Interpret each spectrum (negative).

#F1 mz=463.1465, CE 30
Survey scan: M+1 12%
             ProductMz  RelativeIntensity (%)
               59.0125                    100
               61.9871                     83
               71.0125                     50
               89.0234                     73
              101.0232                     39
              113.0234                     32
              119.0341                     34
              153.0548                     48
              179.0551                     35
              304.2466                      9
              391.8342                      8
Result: The ion is C19H27O13-. Retention 2.1 min.

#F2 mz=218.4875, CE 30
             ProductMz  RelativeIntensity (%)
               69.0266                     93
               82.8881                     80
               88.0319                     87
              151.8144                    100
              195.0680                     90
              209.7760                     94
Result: Not annotated. Retention 2.7 min.

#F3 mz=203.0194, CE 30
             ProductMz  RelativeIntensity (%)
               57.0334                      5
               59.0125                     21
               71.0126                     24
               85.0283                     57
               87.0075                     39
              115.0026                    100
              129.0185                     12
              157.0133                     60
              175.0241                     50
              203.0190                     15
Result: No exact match. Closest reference: Ascorbic acid, O=C1OC(C(O)CO)C(O)=C1O ([M-H]- 175.0248), shifted by +27.9949 (+CO). So [M-H]- of C7H8O7. Treat the relationship as a lead only. Retention 3.2 min.

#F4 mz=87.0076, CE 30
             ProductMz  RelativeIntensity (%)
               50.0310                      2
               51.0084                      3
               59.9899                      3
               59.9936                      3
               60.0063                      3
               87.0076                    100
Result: No annotation. Retention 3.6 min.

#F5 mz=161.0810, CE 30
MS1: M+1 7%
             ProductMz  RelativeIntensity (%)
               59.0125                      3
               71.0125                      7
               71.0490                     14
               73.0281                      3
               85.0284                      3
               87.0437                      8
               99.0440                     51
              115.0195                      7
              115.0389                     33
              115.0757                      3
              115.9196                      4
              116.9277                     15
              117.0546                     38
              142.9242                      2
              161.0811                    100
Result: The ion is C7H13O4-. Retention 3.8 min.
Candidates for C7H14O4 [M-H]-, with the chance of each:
Mycarose, CC(O)C(O)C(C)(O)CC=O (0.06)
Trachelanthic acid, CC(C)C(O)(C(=O)O)C(C)O (0.05)
none of these (0.89)

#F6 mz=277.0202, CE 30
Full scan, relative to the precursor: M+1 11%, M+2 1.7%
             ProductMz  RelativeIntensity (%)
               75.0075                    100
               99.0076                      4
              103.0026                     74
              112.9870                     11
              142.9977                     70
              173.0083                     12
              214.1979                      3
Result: C9H9O10-; most likely C9H10O10 as [M-H]-. No structure assigned. Retention 5.1 min.

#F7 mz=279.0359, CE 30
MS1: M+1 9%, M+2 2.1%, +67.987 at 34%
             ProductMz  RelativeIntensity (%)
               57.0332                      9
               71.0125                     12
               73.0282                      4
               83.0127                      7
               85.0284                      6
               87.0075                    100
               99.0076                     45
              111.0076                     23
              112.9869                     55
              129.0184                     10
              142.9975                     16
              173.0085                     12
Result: Ion formula probably C9H11O10-. Another ion of the same compound would help confirm this. Retention 5.1 min.

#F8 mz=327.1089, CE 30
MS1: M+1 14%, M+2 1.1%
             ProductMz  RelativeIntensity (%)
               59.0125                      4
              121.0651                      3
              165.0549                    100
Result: C15H19O8-; most likely C15H20O8 as [M-H]-. No structure assigned. Retention 5.3 min.

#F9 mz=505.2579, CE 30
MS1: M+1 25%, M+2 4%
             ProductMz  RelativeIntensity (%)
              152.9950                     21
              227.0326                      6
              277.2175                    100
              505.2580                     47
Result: Level 3: LPG 18:3 | C24H43O9P | [M-H]-. The chain is known only by its carbons and double bonds. Retention 5.4 min.

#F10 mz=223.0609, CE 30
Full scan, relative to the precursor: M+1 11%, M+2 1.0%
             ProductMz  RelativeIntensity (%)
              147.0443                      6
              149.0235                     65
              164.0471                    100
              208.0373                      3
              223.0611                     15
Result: The ion is C11H11O5-. Retention 5.5 min.

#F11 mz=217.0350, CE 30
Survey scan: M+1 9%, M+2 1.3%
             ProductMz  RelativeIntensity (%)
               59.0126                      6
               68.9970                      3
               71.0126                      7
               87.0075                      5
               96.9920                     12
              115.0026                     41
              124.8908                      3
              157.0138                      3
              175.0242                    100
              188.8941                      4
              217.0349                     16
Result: C8H9O7-; most likely C8H10O7 as [M-H]-. No structure assigned. Class: Dihydrofurans. Retention 6.2 min.
Candidates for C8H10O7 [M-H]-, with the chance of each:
CC(=O)OC1=C(O)C(C(O)CO)OC1=O (0.25)
CC(=O)OC1=C(O)C(=O)OC1C(O)CO (0.25)
CC(=O)OCC(O)C1OC(=O)C(O)=C1O (0.06)
none of these (0.44)

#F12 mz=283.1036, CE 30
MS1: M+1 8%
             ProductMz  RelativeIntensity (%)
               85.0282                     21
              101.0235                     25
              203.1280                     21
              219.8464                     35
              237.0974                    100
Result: The ion is C10H19O9-. Retention 6.2 min.

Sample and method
Species: Arabidopsis thaliana
MS platform: Thermo Q Exactive HF hybrid Orbitrap
Run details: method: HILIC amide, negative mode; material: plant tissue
Title: Arabidopsis Nit1 knockout metabolomics
Accession: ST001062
